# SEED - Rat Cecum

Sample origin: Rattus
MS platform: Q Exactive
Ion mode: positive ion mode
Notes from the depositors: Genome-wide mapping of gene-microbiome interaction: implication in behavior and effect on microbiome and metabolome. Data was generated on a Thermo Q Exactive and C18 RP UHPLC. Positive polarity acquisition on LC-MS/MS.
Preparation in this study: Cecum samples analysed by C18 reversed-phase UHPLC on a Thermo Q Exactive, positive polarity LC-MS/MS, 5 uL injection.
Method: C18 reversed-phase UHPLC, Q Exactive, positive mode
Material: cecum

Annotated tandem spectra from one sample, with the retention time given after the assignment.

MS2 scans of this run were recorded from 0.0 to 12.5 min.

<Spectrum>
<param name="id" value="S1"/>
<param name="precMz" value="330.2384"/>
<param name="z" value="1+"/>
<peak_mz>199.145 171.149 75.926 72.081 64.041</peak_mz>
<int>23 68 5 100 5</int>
<ion>"C10H19N2O2+ (C6H13NO2 lost)" "C9H19N2O+ (C7H13NO3 lost)" "" "C4H10N+" ""</ion>
</Spectrum>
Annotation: C16H32N3O4+; most likely C16H31N3O4 as [M+H]+. No structure assigned. Estimated probability 0.99. Eluted at 2.5 min.

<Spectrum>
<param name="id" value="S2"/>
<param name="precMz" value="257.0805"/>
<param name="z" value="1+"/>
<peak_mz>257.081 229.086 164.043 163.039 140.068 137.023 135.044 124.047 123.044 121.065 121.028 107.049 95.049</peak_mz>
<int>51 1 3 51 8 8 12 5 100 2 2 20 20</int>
<ion>"C15H13O4+ precursor" "C14H13O3+ (CO lost)" "" "C9H7O3+ (C6H6O lost)" "" "C7H5O3+ (C8H8O lost)" "C8H7O2+ (C7H6O2 lost)" "" "C7H7O2+ (C8H6O2 lost)" "C8H9O+ (C7H4O3 lost)" "C7H5O2+ (C8H8O2 lost)" "C7H7O+ (C8H6O3 lost)" "C6H7O+ (C9H6O3 lost)"</ion>
</Spectrum>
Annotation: C15H12O4, seen as [M+H]+. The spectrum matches Dihydrodaidzein, O=C1c2ccc(O)cc2OCC1c1ccc(O)cc1 (MSI level 2). Eluted at 3.6 min.

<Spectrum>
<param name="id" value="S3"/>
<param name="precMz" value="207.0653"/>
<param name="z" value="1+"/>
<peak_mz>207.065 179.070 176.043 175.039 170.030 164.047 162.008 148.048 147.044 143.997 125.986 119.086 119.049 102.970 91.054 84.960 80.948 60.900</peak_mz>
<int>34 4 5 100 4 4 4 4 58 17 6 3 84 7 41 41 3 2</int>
<ion>"C11H11O4+ precursor" "C10H11O3+ (CO lost)" "" "C10H7O3+ (CH4O lost)" "" "" "" "" "C9H7O2+ (C2H4O2 lost)" "" "" "" "C8H7O+ (C3H4O3 lost)" "" "C7H7+ (C4H4O4 lost)" "" "" ""</ion>
</Spectrum>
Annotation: Ion formula C11H11O4+; adduct and structure open. Class: Cinnamic acids and derivatives. Estimated probability 1.00. Eluted at 3.9 min.

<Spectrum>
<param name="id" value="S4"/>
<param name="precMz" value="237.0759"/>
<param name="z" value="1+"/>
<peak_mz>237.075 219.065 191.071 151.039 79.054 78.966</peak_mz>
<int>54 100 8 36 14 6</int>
<ion>"C12H13O5+ precursor" "C12H11O4+ (H2O lost)" "C11H11O3+ (CH2O2 lost)" "C8H7O3+ (C4H6O2 lost)" "C6H7+ (C6H6O5 lost)" ""</ion>
</Spectrum>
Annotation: Ion formula probably C12H13O5+. Estimated probability 0.86. Eluted at 2.1 min.

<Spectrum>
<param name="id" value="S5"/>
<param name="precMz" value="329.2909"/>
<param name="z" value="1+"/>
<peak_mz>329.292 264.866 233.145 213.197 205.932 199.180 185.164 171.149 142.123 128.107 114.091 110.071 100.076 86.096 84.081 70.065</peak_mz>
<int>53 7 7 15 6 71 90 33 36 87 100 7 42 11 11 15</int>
<ion>"C17H37N4O2+ precursor" "" "" "" "" "C11H23N2O+ (C6H14N2O lost)" "C10H21N2O+ (C7H16N2O lost)" "C9H19N2O+ (C8H18N2O lost)" "C8H16NO+ (C9H21N3O lost)" "C7H14NO+" "" "" "C5H10NO+" "" "C5H10N+" "C4H8N+"</ion>
</Spectrum>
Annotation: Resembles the [M+H]+ spectrum of a known compound (CCCC(=O)NCCCCNCCCN, m/z 216.2070); the precursor differs by +C6H11NO. Likely C17H36N4O2, observed as [M+H]+. The scaffold is a hypothesis. Eluted at 0.4 min.

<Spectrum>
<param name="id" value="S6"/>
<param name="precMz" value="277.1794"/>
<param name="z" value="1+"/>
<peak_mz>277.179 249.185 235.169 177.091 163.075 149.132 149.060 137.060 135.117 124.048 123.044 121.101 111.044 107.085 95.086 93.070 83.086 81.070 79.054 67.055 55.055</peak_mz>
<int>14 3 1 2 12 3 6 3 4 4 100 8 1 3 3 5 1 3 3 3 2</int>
<ion>"C17H25O3+ precursor" "" "" "" "C10H11O2+ (C7H14O lost)" "" "C9H9O2+ (C8H16O lost)" "" "C10H15+ (C7H10O3 lost)" "" "C7H7O2+ (C10H18O lost)" "C9H13+ (C8H12O3 lost)" "" "" "" "C7H9+ (C10H16O3 lost)" "" "" "" "" ""</ion>
</Spectrum>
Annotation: Ion formula C17H25O3+; adduct and structure open. Estimated probability 0.99. Eluted at 5.1 min.
